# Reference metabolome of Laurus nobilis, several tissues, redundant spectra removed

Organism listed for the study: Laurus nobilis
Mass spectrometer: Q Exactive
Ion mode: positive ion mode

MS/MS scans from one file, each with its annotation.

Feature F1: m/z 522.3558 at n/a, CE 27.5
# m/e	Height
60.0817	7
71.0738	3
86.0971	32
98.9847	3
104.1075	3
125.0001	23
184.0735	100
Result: Level 3: LPC 18:1 | C26H52NO7P | [M+H]+.
Peak formulas, by exact mass: 60.0817 C3H10N+; 86.0971 C5H12N+; 125.0001 C2H6O4P+; 184.0735 C5H15NO4P+

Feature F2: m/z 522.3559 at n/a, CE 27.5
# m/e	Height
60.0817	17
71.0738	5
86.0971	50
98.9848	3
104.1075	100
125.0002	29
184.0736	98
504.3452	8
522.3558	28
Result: lysophosphatidylcholine; LPC 18:1; C26H52NO7P; [M+H]+.
Peak formulas, by exact mass: 60.0817 C3H10N+; 86.0971 C5H12N+; 104.1075 C5H14NO+; 125.0002 C2H6O4P+; 184.0736 C5H15NO4P+; 504.3452 C26H51NO6P+ loss of H2O; 522.3558 C26H53NO7P+ (precursor)

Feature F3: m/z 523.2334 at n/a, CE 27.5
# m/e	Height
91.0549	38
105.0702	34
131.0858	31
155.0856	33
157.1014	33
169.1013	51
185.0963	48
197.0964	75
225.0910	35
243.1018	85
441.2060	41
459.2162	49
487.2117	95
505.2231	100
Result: The ion is C30H35O8+.
Peak formulas, by exact mass: 91.0549 C7H7+; 105.0702 C8H9+; 131.0858 C10H11+; 155.0856 C12H11+; 157.1014 C12H13+; 169.1013 C13H13+; 185.0963 C13H13O+; 197.0964 C14H13O+; 225.0910 C15H13O2+; 243.1018 C15H15O3+; 441.2060 C29H29O4+ loss of CH6O4; 487.2117 C30H31O6+ loss of 2 H2O; 505.2231 C30H33O7+ loss of H2O

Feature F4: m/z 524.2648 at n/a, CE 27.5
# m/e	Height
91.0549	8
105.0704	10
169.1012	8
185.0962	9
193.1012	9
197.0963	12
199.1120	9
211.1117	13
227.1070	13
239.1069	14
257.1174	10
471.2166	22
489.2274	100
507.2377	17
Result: Best ion formula, uncertain: C30H38NO7+.
Peak formulas, by exact mass: 91.0549 C7H7+; 105.0704 C8H9+; 169.1012 C13H13+; 185.0962 C13H13O+; 193.1012 C15H13+; 197.0963 C14H13O+; 199.1120 C14H15O+; 211.1117 C15H15O+; 227.1070 C15H15O2+; 239.1069 C16H15O2+; 257.1174 C16H17O3+; 471.2166 C30H31O5+ loss of 2 H2O + NH3; 489.2274 C30H33O6+ loss of H2O + NH3; 507.2377 C30H35O7+ loss of NH3

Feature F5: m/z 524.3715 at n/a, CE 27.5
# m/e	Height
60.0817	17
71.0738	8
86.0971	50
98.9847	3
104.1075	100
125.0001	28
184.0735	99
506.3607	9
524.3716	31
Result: Level 3: LPC 18:0 | C26H54NO7P | [M+H]+.
Peak formulas, by exact mass: 60.0817 C3H10N+; 86.0971 C5H12N+; 104.1075 C5H14NO+; 125.0001 C2H6O4P+; 184.0735 C5H15NO4P+; 506.3607 C26H53NO6P+ loss of H2O; 524.3716 C26H55NO7P+ (precursor)

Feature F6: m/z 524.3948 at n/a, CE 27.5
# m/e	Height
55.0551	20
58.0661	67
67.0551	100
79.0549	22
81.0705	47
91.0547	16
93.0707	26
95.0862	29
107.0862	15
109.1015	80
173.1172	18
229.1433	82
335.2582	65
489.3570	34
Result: The ion is C30H54NO6+. Likely class: Glycerolipids.
Peak formulas, by exact mass: 55.0551 C4H7+; 67.0551 C5H7+; 79.0549 C6H7+; 81.0705 C6H9+; 91.0547 C7H7+; 93.0707 C7H9+; 95.0862 C7H11+; 107.0862 C8H11+; 109.1015 C8H13+; 173.1172 C9H17O3+; 229.1433 C12H21O4+; 335.2582 C21H35O3+ loss of C9H19NO3

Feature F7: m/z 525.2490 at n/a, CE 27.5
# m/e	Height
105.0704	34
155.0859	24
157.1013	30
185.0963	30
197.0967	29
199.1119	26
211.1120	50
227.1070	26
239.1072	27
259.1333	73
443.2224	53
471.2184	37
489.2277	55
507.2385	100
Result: The ion is C30H37O8+.
Peak formulas, by exact mass: 105.0704 C8H9+; 155.0859 C12H11+; 157.1013 C12H13+; 185.0963 C13H13O+; 197.0967 C14H13O+; 199.1119 C14H15O+; 211.1120 C15H15O+; 227.1070 C15H15O2+; 239.1072 C16H15O2+; 259.1333 C16H19O3+; 443.2224 C29H31O4+ loss of CH6O4; 471.2184 C30H31O5+ loss of 3 H2O; 489.2277 C30H33O6+ loss of 2 H2O; 507.2385 C30H35O7+ loss of H2O

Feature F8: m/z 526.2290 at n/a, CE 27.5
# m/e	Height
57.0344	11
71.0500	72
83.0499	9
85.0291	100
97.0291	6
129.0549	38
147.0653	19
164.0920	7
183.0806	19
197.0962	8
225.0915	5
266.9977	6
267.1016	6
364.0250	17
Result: Ion C25H36NO11+, likely [M+NH4]+ of C25H32O11; structure open.
Peak formulas, by exact mass: 57.0344 C3H5O+; 71.0500 C4H7O+; 83.0499 C5H7O+; 85.0291 C4H5O2+; 97.0291 C5H5O2+; 129.0549 C6H9O3+; 147.0653 C6H11O4+; 164.0920 C6H14NO4+; 183.0806 C13H11O+; 197.0962 C14H13O+; 225.0915 C15H13O2+; 267.1016 C17H15O3+

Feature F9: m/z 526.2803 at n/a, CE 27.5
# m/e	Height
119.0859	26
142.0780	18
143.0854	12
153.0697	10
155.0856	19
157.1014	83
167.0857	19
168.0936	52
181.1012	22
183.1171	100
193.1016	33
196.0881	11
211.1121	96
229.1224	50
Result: Ion C30H40NO7+, likely [M+NH4]+ of C30H36O7; structure open. Likely class: Prenol lipids.
Peak formulas, by exact mass: 119.0859 C9H11+; 142.0780 C11H10+•; 143.0854 C11H11+; 153.0697 C12H9+; 155.0856 C12H11+; 157.1014 C12H13+; 167.0857 C13H11+; 168.0936 C13H12+•; 181.1012 C14H13+; 183.1171 C14H15+; 193.1016 C15H13+; 196.0881 C14H12O+•; 211.1121 C15H15O+; 229.1224 C15H17O2+

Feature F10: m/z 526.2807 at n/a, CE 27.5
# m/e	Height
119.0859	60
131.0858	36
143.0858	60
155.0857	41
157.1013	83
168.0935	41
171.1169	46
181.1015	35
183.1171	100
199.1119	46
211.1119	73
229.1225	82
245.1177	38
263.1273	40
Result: Ion C30H40NO7+, likely [M+NH4]+ of C30H36O7; structure open. Likely class: Prenol lipids.
Peak formulas, by exact mass: 119.0859 C9H11+; 131.0858 C10H11+; 143.0858 C11H11+; 155.0857 C12H11+; 157.1013 C12H13+; 168.0935 C13H12+•; 171.1169 C13H15+; 181.1015 C14H13+; 183.1171 C14H15+; 199.1119 C14H15O+; 211.1119 C15H15O+; 229.1225 C15H17O2+; 245.1177 C15H17O3+

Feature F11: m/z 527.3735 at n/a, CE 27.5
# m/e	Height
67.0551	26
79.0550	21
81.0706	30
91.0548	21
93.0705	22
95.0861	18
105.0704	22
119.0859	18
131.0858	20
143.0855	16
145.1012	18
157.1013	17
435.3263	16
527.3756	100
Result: The ion is C33H51O5+.
Peak formulas, by exact mass: 67.0551 C5H7+; 79.0550 C6H7+; 81.0706 C6H9+; 91.0548 C7H7+; 93.0705 C7H9+; 95.0861 C7H11+; 105.0704 C8H9+; 119.0859 C9H11+; 131.0858 C10H11+; 143.0855 C11H11+; 145.1012 C11H13+; 157.1013 C12H13+; 435.3263 C30H43O2+ loss of C3H8O3; 527.3756 C33H51O5+ (precursor)

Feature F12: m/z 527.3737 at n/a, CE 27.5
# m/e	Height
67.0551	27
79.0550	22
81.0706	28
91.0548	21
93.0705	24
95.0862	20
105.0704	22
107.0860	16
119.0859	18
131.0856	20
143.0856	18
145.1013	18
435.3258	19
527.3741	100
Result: The ion is C33H51O5+.
Peak formulas, by exact mass: 67.0551 C5H7+; 79.0550 C6H7+; 81.0706 C6H9+; 91.0548 C7H7+; 93.0705 C7H9+; 95.0862 C7H11+; 105.0704 C8H9+; 107.0860 C8H11+; 119.0859 C9H11+; 131.0856 C10H11+; 143.0856 C11H11+; 145.1013 C11H13+; 435.3258 C30H43O2+ loss of C3H8O3; 527.3741 C33H51O5+ (precursor)

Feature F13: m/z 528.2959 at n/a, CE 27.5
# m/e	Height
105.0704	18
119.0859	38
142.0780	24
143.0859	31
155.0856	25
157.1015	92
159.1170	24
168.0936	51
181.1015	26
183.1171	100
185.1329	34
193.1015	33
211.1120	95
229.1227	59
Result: The ion is C30H42NO7+.
Peak formulas, by exact mass: 105.0704 C8H9+; 119.0859 C9H11+; 142.0780 C11H10+•; 143.0859 C11H11+; 155.0856 C12H11+; 157.1015 C12H13+; 159.1170 C12H15+; 168.0936 C13H12+•; 181.1015 C14H13+; 183.1171 C14H15+; 185.1329 C14H17+; 193.1015 C15H13+; 211.1120 C15H15O+; 229.1227 C15H17O2+

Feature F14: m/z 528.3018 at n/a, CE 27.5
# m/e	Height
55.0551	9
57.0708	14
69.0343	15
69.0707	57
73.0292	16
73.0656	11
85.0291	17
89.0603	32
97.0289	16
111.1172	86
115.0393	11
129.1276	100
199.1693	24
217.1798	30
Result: Ion C23H46NO12+, likely [M+NH4]+ of C23H42O12; structure open.
Peak formulas, by exact mass: 55.0551 C4H7+; 57.0708 C4H9+; 69.0343 C4H5O+; 69.0707 C5H9+; 73.0292 C3H5O2+; 73.0656 C4H9O+; 85.0291 C4H5O2+; 89.0603 C4H9O2+; 97.0289 C5H5O2+; 111.1172 C8H15+; 115.0393 C5H7O3+; 129.1276 C8H17O+; 199.1693 C12H23O2+; 217.1798 C12H25O3+

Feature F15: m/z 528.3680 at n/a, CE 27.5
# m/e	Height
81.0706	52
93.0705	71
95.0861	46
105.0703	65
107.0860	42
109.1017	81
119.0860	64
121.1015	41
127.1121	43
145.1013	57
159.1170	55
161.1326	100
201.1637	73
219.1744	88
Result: Level 3: related to the [M+NH4]+ ion of Alisol B 23-acetate, CC(=O)OC(CC(C)C1=C2CC(O)C3C4(C)CCC(=O)C(C)(C)C4CCC3(C)C2(C)CC1)C1OC1(C)C, with -H4 (-4.0313 Da). (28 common, 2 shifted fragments) Ion C32H50NO5+, neutral C32H46O5. The formula is firmer than the structure.
Peak formulas, by exact mass: 81.0706 C6H9+; 93.0705 C7H9+; 95.0861 C7H11+; 105.0703 C8H9+; 107.0860 C8H11+; 109.1017 C8H13+; 119.0860 C9H11+; 121.1015 C9H13+; 145.1013 C11H13+; 159.1170 C12H15+; 161.1326 C12H17+; 201.1637 C15H21+; 219.1744 C15H23O+

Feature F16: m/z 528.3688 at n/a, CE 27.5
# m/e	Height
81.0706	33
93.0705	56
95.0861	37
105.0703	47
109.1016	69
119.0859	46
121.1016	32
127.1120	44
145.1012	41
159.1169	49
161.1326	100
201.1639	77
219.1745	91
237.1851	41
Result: Ion C32H50NO5+, likely [M+NH4]+ of C32H46O5; structure open.
Peak formulas, by exact mass: 81.0706 C6H9+; 93.0705 C7H9+; 95.0861 C7H11+; 105.0703 C8H9+; 109.1016 C8H13+; 119.0859 C9H11+; 121.1016 C9H13+; 127.1120 C8H15O+; 145.1012 C11H13+; 159.1169 C12H15+; 161.1326 C12H17+; 201.1639 C15H21+; 219.1745 C15H23O+; 237.1851 C15H25O2+

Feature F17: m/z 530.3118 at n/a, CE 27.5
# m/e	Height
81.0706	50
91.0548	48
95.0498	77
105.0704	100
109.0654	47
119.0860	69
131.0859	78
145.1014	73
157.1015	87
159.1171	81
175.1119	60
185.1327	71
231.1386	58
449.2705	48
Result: Ion C30H44NO7+, likely [M+NH4]+ of C30H40O7; structure open.
Peak formulas, by exact mass: 81.0706 C6H9+; 91.0548 C7H7+; 95.0498 C6H7O+; 105.0704 C8H9+; 109.0654 C7H9O+; 119.0860 C9H11+; 131.0859 C10H11+; 145.1014 C11H13+; 157.1015 C12H13+; 159.1171 C12H15+; 175.1119 C12H15O+; 185.1327 C14H17+; 231.1386 C15H19O2+; 449.2705 C29H37O4+ loss of CH7NO3

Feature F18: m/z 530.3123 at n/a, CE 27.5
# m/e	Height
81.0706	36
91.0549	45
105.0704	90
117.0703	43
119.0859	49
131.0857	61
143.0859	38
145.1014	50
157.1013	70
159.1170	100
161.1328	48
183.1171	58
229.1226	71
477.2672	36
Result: Ion C30H44NO7+, likely [M+NH4]+ of C30H40O7; structure open.
Peak formulas, by exact mass: 81.0706 C6H9+; 91.0549 C7H7+; 105.0704 C8H9+; 117.0703 C9H9+; 119.0859 C9H11+; 131.0857 C10H11+; 143.0859 C11H11+; 145.1014 C11H13+; 157.1013 C12H13+; 159.1170 C12H15+; 161.1328 C12H17+; 183.1171 C14H15+; 229.1226 C15H17O2+

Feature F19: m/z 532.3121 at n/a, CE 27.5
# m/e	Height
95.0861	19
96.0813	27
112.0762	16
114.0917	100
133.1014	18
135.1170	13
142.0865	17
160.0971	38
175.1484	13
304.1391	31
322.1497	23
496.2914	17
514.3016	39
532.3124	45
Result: Best ion formula, uncertain: C26H46NO10+.
Peak formulas, by exact mass: 95.0861 C7H11+; 96.0813 C6H10N+; 112.0762 C6H10NO+; 114.0917 C6H12NO+; 133.1014 C10H13+; 135.1170 C10H15+; 142.0865 C7H12NO2+; 160.0971 C7H14NO3+; 175.1484 C13H19+; 304.1391 C13H22NO7+; 322.1497 C13H24NO8+; 496.2914 C26H42NO8+ loss of 2 H2O; 514.3016 C26H44NO9+ loss of H2O; 532.3124 C26H46NO10+ (precursor)

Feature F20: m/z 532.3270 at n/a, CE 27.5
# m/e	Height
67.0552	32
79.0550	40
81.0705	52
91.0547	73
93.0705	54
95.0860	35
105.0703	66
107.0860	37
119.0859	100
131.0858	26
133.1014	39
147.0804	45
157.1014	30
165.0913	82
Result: Best ion formula, uncertain: C30H46NO7+.
Peak formulas, by exact mass: 67.0552 C5H7+; 79.0550 C6H7+; 81.0705 C6H9+; 91.0547 C7H7+; 93.0705 C7H9+; 95.0860 C7H11+; 105.0703 C8H9+; 107.0860 C8H11+; 119.0859 C9H11+; 131.0858 C10H11+; 133.1014 C10H13+; 147.0804 C10H11O+; 157.1014 C12H13+; 165.0913 C10H13O2+

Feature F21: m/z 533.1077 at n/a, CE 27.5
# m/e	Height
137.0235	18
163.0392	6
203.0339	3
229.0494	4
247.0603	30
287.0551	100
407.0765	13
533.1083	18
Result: Ion C28H21O11+, likely [M+H]+ of C28H20O11; structure open.
Peak formulas, by exact mass: 137.0235 C7H5O3+; 163.0392 C9H7O3+; 229.0494 C13H9O4+; 247.0603 C13H11O5+; 287.0551 C15H11O6+; 407.0765 C22H15O8+ loss of C6H6O3; 533.1083 C28H21O11+ (precursor)

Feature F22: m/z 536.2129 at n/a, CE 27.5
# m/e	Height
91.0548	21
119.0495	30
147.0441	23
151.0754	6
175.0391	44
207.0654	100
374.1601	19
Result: The ion is C26H34NO11+.
Peak formulas, by exact mass: 91.0548 C7H7+; 119.0495 C8H7O+; 147.0441 C9H7O2+; 151.0754 C9H11O2+; 175.0391 C10H7O3+; 207.0654 C11H11O4+; 374.1601 C20H24NO6+ loss of C6H10O5

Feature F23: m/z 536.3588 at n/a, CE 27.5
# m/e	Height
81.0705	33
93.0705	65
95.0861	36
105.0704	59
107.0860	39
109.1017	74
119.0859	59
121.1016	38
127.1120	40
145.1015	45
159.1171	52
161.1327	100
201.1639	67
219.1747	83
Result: Ion C30H50NO7+, likely [M+NH4]+ of C30H46O7; structure open.
Peak formulas, by exact mass: 81.0705 C6H9+; 93.0705 C7H9+; 95.0861 C7H11+; 105.0704 C8H9+; 107.0860 C8H11+; 109.1017 C8H13+; 119.0859 C9H11+; 121.1016 C9H13+; 127.1120 C8H15O+; 145.1015 C11H13+; 159.1171 C12H15+; 161.1327 C12H17+; 201.1639 C15H21+; 219.1747 C15H23O+

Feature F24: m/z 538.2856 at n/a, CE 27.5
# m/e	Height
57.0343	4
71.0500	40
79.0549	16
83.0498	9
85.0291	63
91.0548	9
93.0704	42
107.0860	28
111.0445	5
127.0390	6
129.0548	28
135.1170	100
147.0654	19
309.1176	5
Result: Ion C24H44NO12+, likely [M+NH4]+ of C24H40O12; structure open.
Peak formulas, by exact mass: 57.0343 C3H5O+; 71.0500 C4H7O+; 79.0549 C6H7+; 83.0498 C5H7O+; 85.0291 C4H5O2+; 91.0548 C7H7+; 93.0704 C7H9+; 107.0860 C8H11+; 111.0445 C6H7O2+; 127.0390 C6H7O3+; 129.0548 C6H9O3+; 135.1170 C10H15+; 147.0654 C6H11O4+

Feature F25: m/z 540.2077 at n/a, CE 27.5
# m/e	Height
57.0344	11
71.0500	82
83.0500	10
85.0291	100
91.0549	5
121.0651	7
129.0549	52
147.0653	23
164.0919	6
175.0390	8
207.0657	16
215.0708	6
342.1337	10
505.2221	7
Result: Ion C25H34NO12+, likely [M+NH4]+ of C25H30O12; structure open.
Peak formulas, by exact mass: 57.0344 C3H5O+; 71.0500 C4H7O+; 83.0500 C5H7O+; 85.0291 C4H5O2+; 91.0549 C7H7+; 121.0651 C8H9O+; 129.0549 C6H9O3+; 147.0653 C6H11O4+; 164.0919 C6H14NO4+; 175.0390 C10H7O3+; 207.0657 C11H11O4+; 215.0708 C13H11O3+; 342.1337 C19H20NO5+ loss of C6H14O7

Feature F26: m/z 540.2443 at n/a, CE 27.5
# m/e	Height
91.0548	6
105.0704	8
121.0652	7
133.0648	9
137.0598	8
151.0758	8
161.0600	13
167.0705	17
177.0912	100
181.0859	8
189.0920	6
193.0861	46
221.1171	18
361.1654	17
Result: Ion C26H38NO11+, likely [M+NH4]+ of C26H34O11; structure open.
Peak formulas, by exact mass: 91.0548 C7H7+; 105.0704 C8H9+; 121.0652 C8H9O+; 133.0648 C9H9O+; 137.0598 C8H9O2+; 151.0758 C9H11O2+; 161.0600 C10H9O2+; 167.0705 C9H11O3+; 177.0912 C11H13O2+; 181.0859 C10H13O3+; 189.0920 C12H13O2+; 193.0861 C11H13O3+; 221.1171 C13H17O3+; 361.1654 C20H25O6+ loss of C6H13NO5
Ranked candidates for C26H34O11 [M+NH4]+: COc1cc(C2Oc3c(OC)cc(CCCO)cc3C2COC2OCC(O)C(O)C2O)cc(OC)c1O (in silico) 8%; COc1cc(C2Oc3c(OC)cc(CCCOC4OCC(O)C(O)C4O)cc3C2CO)cc(OC)c1O (in silico) 3%; not listed 89%

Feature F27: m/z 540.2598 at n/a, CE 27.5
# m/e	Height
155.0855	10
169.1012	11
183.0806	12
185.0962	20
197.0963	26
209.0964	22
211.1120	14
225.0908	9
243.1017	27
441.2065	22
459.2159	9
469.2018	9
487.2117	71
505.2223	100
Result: Ion C30H38NO8+, likely [M+NH4]+ of C30H34O8; structure open.
Peak formulas, by exact mass: 155.0855 C12H11+; 169.1012 C13H13+; 183.0806 C13H11O+; 185.0962 C13H13O+; 197.0963 C14H13O+; 209.0964 C15H13O+; 211.1120 C15H15O+; 225.0908 C15H13O2+; 243.1017 C15H15O3+; 441.2065 C29H29O4+ loss of CH9NO4; 469.2018 C30H29O5+ loss of H9NO3; 487.2117 C30H31O6+ loss of 2 H2O + NH3; 505.2223 C30H33O7+ loss of H2O + NH3

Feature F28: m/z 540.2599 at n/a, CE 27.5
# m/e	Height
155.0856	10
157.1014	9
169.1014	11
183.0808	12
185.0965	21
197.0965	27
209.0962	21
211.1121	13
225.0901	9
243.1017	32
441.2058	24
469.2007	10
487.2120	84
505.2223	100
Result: Ion C30H38NO8+, likely [M+NH4]+ of C30H34O8; structure open.
Peak formulas, by exact mass: 155.0856 C12H11+; 157.1014 C12H13+; 169.1014 C13H13+; 183.0808 C13H11O+; 185.0965 C13H13O+; 197.0965 C14H13O+; 209.0962 C15H13O+; 211.1121 C15H15O+; 243.1017 C15H15O3+; 441.2058 C29H29O4+ loss of CH9NO4; 487.2120 C30H31O6+ loss of 2 H2O + NH3; 505.2223 C30H33O7+ loss of H2O + NH3

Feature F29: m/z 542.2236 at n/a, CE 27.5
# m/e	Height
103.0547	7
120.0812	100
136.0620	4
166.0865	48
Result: Best ion formula, uncertain: C25H36NO12+.
Peak formulas, by exact mass: 103.0547 C8H7+; 120.0812 C8H10N+; 166.0865 C9H12NO2+

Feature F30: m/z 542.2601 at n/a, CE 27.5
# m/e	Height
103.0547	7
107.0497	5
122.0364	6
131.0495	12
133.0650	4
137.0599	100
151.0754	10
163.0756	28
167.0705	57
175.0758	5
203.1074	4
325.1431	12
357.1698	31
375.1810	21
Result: Ion C26H40NO11+, likely [M+NH4]+ of C26H36O11; structure open. Likely class: Lignan glycosides.
Peak formulas, by exact mass: 103.0547 C8H7+; 107.0497 C7H7O+; 131.0495 C9H7O+; 133.0650 C9H9O+; 137.0599 C8H9O2+; 151.0754 C9H11O2+; 163.0756 C10H11O2+; 167.0705 C9H11O3+; 175.0758 C11H11O2+; 203.1074 C13H15O2+; 375.1810 C21H27O6+ loss of C5H13NO5

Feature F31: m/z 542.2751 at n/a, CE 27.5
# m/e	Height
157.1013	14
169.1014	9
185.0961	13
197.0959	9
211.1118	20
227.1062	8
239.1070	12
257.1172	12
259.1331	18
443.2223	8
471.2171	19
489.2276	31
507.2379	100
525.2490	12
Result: The ion is C30H40NO8+.
Peak formulas, by exact mass: 157.1013 C12H13+; 169.1014 C13H13+; 185.0961 C13H13O+; 197.0959 C14H13O+; 211.1118 C15H15O+; 239.1070 C16H15O2+; 257.1172 C16H17O3+; 259.1331 C16H19O3+; 443.2223 C29H31O4+ loss of CH9NO4; 471.2171 C30H31O5+ loss of H9NO3; 489.2276 C30H33O6+ loss of 2 H2O + NH3; 507.2379 C30H35O7+ loss of H2O + NH3; 525.2490 C30H37O8+ loss of NH3

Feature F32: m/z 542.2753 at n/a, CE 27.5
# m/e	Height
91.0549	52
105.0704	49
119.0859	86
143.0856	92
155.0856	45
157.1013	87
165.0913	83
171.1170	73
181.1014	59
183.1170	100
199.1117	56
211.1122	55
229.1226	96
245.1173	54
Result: Ion C30H40NO8+, likely [M+NH4]+ of C30H36O8; structure open. Likely class: Prenol lipids.
Peak formulas, by exact mass: 91.0549 C7H7+; 105.0704 C8H9+; 119.0859 C9H11+; 143.0856 C11H11+; 155.0856 C12H11+; 157.1013 C12H13+; 165.0913 C10H13O2+; 171.1170 C13H15+; 181.1014 C14H13+; 183.1170 C14H15+; 199.1117 C14H15O+; 211.1122 C15H15O+; 229.1226 C15H17O2+; 245.1173 C15H17O3+

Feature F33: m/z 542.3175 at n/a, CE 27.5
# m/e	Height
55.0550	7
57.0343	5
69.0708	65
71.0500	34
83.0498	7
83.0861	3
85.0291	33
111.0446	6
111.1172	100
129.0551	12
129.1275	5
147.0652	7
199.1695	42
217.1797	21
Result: Ion C24H48NO12+, likely [M+NH4]+ of C24H44O12; structure open.
Peak formulas, by exact mass: 55.0550 C4H7+; 57.0343 C3H5O+; 69.0708 C5H9+; 71.0500 C4H7O+; 83.0498 C5H7O+; 85.0291 C4H5O2+; 111.0446 C6H7O2+; 111.1172 C8H15+; 129.0551 C6H9O3+; 129.1275 C8H17O+; 147.0652 C6H11O4+; 199.1695 C12H23O2+; 217.1797 C12H25O3+
